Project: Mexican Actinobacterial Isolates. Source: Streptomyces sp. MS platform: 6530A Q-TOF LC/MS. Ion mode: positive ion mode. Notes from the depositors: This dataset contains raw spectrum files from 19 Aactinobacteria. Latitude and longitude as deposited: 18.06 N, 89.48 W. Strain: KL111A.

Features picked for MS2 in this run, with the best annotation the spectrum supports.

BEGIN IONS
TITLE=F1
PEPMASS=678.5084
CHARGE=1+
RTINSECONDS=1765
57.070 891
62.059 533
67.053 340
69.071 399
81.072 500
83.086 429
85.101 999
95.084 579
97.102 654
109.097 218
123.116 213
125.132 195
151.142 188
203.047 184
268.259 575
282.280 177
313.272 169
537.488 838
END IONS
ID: PE 31:0, C36H72NO8P, [M+H]+; phosphatidylethanolamine by its class-specific fragments. Only the total of carbons and double bonds is known.
Annotated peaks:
  537.488 C34H65O4+ (C2H8NO4P lost)
  313.272 C19H37O3+
  282.280 C18H36NO+
  125.132 C9H17+
  123.116 C9H15+
  97.102 C7H13+
  95.084 C7H11+
  85.101 C6H13+
  83.086 C6H11+
  69.071 C5H9+
  67.053 C5H7+
  62.059 C2H8NO+
  57.070 C4H9+

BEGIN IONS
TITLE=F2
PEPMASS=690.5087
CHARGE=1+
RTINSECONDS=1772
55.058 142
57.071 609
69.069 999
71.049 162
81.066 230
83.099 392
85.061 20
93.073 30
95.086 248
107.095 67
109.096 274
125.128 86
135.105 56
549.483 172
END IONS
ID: Ion formula C37H73NO8P+; adduct and structure open. Class: Glycerophospholipids.
Annotated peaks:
  549.483 C35H65O4+ (C2H8NO4P lost)
  95.086 C7H11+
  71.049 C4H7O+
  69.069 C5H9+
  57.071 C4H9+

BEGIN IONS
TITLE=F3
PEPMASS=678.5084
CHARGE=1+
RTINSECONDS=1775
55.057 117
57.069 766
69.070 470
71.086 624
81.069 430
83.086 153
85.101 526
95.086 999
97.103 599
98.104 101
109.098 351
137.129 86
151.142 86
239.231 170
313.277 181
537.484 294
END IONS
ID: Likely formula C36H72NO8P ([M+H]+, ion C36H73NO8P+). Class: Glycerophospholipids.
Annotated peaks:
  537.484 C34H65O4+ (C2H8NO4P lost)
  95.086 C7H11+
  85.101 C6H13+
  83.086 C6H11+
  81.069 C6H9+
  71.086 C5H11+
  69.070 C5H9+
  57.069 C4H9+

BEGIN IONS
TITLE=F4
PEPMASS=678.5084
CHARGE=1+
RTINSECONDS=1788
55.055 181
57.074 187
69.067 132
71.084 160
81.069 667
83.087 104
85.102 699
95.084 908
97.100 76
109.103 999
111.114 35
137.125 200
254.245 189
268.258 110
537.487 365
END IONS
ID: Level 3: PE 31:0 | C36H72NO8P | [M+H]+.
Annotated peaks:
  537.487 C34H65O4+ (C2H8NO4P lost)
  254.245 C16H32NO+
  97.100 C7H13+
  95.084 C7H11+
  85.102 C6H13+
  83.087 C6H11+
  81.069 C6H9+
  71.084 C5H11+
  55.055 C4H7+

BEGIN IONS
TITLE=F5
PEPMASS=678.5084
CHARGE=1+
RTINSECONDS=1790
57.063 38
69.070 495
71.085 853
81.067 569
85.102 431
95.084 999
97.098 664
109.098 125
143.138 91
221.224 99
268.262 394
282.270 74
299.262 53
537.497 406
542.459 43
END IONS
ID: Ion formula C36H73NO8P+; adduct and structure open. Class: Glycerophospholipids.
Annotated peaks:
  542.459 C35H60NO3+ (CH13O5P lost)
  268.262 C17H34NO+
  221.224 C16H29+
  95.084 C7H11+
  85.102 C6H13+
  71.085 C5H11+
  69.070 C5H9+

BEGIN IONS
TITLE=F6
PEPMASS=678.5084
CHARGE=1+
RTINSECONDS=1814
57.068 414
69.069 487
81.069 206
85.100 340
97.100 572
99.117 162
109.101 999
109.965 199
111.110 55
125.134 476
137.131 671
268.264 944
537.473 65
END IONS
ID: Likely formula C36H72NO8P ([M+H]+, ion C36H73NO8P+). Class: Glycerophospholipids.
Annotated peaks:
  268.264 C17H34NO+
  137.131 C10H17+
  109.101 C8H13+
  99.117 C7H15+
  97.100 C7H13+
  85.100 C6H13+
  81.069 C6H9+
  69.069 C5H9+
  57.068 C4H9+

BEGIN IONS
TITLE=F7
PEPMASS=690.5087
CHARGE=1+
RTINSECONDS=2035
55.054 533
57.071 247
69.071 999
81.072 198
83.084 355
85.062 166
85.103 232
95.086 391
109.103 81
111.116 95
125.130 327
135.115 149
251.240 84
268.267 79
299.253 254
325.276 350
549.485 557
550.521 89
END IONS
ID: [M+H]+ of PE 32:1, C37H72NO8P (rule-based lipid annotation).
Annotated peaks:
  550.521 C35H68NO3+ (C2H5O5P lost)
  549.485 C35H65O4+ (C2H8NO4P lost)
  135.115 C10H15+
  111.116 C8H15+
  95.086 C7H11+
  85.103 C6H13+
  83.084 C6H11+
  69.071 C5H9+
  57.071 C4H9+
  55.054 C4H7+

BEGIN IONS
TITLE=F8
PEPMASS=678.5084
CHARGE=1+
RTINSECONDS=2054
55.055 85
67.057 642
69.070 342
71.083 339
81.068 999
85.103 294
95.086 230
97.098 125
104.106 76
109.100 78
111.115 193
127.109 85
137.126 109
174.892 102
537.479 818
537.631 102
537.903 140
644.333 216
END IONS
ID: phosphatidylethanolamine; PE 31:0; C36H72NO8P; [M+H]+.
Annotated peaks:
  111.115 C8H15+
  109.100 C8H13+
  95.086 C7H11+
  81.068 C6H9+
  69.070 C5H9+
  55.055 C4H7+

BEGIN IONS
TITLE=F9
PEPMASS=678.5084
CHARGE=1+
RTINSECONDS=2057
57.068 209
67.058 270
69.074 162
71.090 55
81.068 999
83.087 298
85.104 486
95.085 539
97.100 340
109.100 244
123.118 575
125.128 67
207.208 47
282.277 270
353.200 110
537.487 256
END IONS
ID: Level 3: related to PE 32:0, with -CH2 (-14.0157 Da). Formula C36H72NO8P, [M+H]+. Likely change: one CH2 fewer (demethylated form or lower homolog). The formula is firmer than the structure.
Annotated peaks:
  537.487 C34H65O4+ (C2H8NO4P lost)
  282.277 C18H36NO+
  207.208 C15H27+
  123.118 C9H15+
  109.100 C8H13+
  97.100 C7H13+
  95.085 C7H11+
  83.087 C6H11+
  81.068 C6H9+
